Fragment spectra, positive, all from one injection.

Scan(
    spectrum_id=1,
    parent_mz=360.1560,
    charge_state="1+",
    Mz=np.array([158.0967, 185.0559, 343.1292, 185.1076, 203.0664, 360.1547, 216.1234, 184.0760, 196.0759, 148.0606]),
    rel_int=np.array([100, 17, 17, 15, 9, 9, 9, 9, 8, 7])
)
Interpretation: Ion C18H22N3O5+, likely [M+H]+ of C18H21N3O5; structure open. tR 1.8 min.
Assigned peaks: 148.0606 C5H10NO4+; 158.0967 C11H12N+; 184.0760 C12H10NO+; 185.0559 C7H9N2O4+; 185.1076 C12H13N2+; 196.0759 C13H10NO+; 203.0664 C7H11N2O5+; 216.1234 C10H18NO4+; 343.1292 C18H19N2O5+; 360.1547 precursor
Possible structures for C18H21N3O5 [M+H]+ (probability): CC1NC(C(=O)NC(CCC(=O)O)C(=O)O)Cc2c1[nH]c1ccccc21 (in silico), p=0.14; none of these, p=0.86

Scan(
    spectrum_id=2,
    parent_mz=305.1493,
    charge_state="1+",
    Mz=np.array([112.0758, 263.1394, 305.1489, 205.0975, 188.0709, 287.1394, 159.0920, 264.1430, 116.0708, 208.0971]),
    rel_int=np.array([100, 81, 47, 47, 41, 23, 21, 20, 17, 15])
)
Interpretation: Best ion formula, uncertain: C16H21N2O4+. tR 2.1 min.
Assigned peaks: 112.0758 C6H10NO+; 116.0708 C5H10NO2+; 159.0920 C10H11N2+; 188.0709 C11H10NO2+; 205.0975 C11H13N2O2+; 208.0971 C11H14NO3+; 263.1394 C14H19N2O3+; 287.1394 C16H19N2O3+; 305.1489 precursor

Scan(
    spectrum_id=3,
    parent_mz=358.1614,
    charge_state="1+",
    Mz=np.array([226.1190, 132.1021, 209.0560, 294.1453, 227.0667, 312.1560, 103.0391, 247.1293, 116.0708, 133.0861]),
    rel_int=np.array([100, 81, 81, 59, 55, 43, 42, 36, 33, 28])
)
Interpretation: Ion C15H24N3O7+, likely [M+H]+ of C15H23N3O7; structure open. tR 2.0 min.
Assigned peaks: 103.0391 C4H7O3+; 116.0708 C5H10NO2+; 132.1021 C6H14NO2+; 133.0861 C6H13O3+; 209.0560 C9H9N2O4+; 226.1190 C10H16N3O3+; 227.0667 C9H11N2O5+; 247.1293 C10H19N2O5+; 294.1453 C14H20N3O4+; 312.1560 C14H22N3O5+

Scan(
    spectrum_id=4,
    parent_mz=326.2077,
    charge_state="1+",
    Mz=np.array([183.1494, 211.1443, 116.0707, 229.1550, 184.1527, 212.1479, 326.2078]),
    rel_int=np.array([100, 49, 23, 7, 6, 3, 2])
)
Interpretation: Ion C16H28N3O4+, likely [M+H]+ of C16H27N3O4; structure open. tR 1.9 min.
Assigned peaks: 116.0707 C5H10NO2+; 183.1494 C10H19N2O+; 211.1443 C11H19N2O2+; 229.1550 C11H21N2O3+; 326.2078 precursor
Possible structures for C16H27N3O4 [M+H]+ (probability): Pro-Ile-Pro, CCC(C)C(NC(=O)C1CCCN1)C(=O)N1CCCC1C(=O)O, p=0.47; Pro-Leu-Pro, CC(C)CC(NC(=O)C1CCCN1)C(=O)N1CCCC1C(=O)O, p=0.14; none of these, p=0.39

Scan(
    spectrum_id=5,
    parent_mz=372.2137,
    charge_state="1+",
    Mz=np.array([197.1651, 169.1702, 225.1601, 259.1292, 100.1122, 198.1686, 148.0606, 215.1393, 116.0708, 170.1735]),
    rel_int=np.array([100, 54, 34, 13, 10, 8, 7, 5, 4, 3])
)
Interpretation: Ion C17H30N3O6+, likely [M+H]+ of C17H29N3O6; structure open. tR 2.1 min.
Assigned peaks: 100.1122 C6H14N+; 116.0708 C5H10NO2+; 148.0606 C5H10NO4+; 169.1702 C10H21N2+; 197.1651 C11H21N2O+; 215.1393 C10H19N2O3+; 225.1601 C12H21N2O2+; 259.1292 C11H19N2O5+

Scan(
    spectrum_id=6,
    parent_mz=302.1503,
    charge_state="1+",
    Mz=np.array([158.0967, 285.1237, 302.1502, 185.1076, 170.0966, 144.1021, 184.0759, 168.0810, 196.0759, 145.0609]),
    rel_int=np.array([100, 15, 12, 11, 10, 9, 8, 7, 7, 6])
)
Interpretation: Ion C16H20N3O3+, likely [M+H]+ of C16H19N3O3; structure open. tR 1.9 min.
Assigned peaks: 144.1021 C7H14NO2+; 145.0609 C5H9N2O3+; 158.0967 C11H12N+; 168.0810 C12H10N+; 170.0966 C12H12N+; 184.0759 C12H10NO+; 185.1076 C12H13N2+; 196.0759 C13H10NO+; 285.1237 C16H17N2O3+; 302.1502 precursor
Possible structures for C16H19N3O3 [M+H]+ (probability): CC(NC(=O)C1Cc2c([nH]c3ccccc23)C(C)N1)C(=O)O (in silico), p=0.16; none of these, p=0.84

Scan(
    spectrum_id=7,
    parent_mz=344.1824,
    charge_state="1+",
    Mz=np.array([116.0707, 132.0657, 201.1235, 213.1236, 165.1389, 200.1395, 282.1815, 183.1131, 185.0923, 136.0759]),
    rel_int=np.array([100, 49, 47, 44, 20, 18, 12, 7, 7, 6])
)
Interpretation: Ion C15H26N3O6+, likely [M+H]+ of C15H25N3O6; structure open. Class: Carboxylic acids and derivatives. tR 1.9 min.
Assigned peaks: 116.0707 C5H10NO2+; 132.0657 C5H10NO3+; 136.0759 C8H10NO+; 165.1389 C10H17N2+; 183.1131 C9H15N2O2+; 185.0923 C8H13N2O3+; 200.1395 C9H18N3O2+; 201.1235 C9H17N2O3+; 213.1236 C10H17N2O3+; 282.1815 C14H24N3O3+

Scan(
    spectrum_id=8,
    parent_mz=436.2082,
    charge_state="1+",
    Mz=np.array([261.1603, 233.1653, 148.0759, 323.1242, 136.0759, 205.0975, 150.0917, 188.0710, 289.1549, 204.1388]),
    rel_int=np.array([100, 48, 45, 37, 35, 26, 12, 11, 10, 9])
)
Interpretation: Ion C21H30N3O7+, likely [M+H]+ of C21H29N3O7; structure open. Class: Carboxylic acids and derivatives. tR 2.0 min.
Assigned peaks: 136.0759 C8H10NO+; 148.0759 C9H10NO+; 150.0917 C9H12NO+; 188.0710 C11H10NO2+; 204.1388 C13H18NO+; 205.0975 C11H13N2O2+; 233.1653 C14H21N2O+; 261.1603 C15H21N2O2+; 289.1549 C16H21N2O3+; 323.1242 C15H19N2O6+

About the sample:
Organism or sample type: Chitinophaga sp. OK723
Acquired on: Q Exactive
Preparation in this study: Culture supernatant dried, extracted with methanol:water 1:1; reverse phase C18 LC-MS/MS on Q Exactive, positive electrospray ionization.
Extract: methanol-water (1:1)
Strain: Chitinophaga sp. OK723
Method: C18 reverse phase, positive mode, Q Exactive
Material: culture supernatant
Medium: R2A
Study: Populus trees 153 microbial isolates
